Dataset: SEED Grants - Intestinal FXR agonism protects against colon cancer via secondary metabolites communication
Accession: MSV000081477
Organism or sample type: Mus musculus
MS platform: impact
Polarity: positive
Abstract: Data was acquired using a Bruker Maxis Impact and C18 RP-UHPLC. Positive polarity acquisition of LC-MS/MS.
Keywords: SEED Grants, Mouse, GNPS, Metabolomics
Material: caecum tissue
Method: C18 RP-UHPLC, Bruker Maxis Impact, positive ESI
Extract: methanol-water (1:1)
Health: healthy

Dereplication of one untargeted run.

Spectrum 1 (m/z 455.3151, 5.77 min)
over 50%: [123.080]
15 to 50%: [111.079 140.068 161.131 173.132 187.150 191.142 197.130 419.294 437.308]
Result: The ion is C29H43O4+.
Peak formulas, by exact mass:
- 419.294 = C29H39O2+ loss of 2 H2O
- 191.142 = C13H19O+
- 173.132 = C13H17+
- 123.080 = C8H11O+
- 111.079 = C7H11O+

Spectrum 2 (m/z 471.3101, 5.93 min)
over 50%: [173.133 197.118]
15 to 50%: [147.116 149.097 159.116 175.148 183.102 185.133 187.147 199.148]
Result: The ion is C29H43O5+.
Peak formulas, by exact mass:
- 199.148 = C15H19+
- 197.118 = C11H17O3+
- 187.147 = C14H19+
- 185.133 = C14H17+
- 183.102 = C10H15O3+
- 175.148 = C13H19+
- 173.133 = C13H17+
- 159.116 = C12H15+

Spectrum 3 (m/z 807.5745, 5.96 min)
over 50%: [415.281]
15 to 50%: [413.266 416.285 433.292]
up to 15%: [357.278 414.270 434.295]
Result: The ion is C48H80NaO8+.
Peak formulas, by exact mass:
- 433.292 = C24H42NaO5+
- 357.278 = C24H37O2+
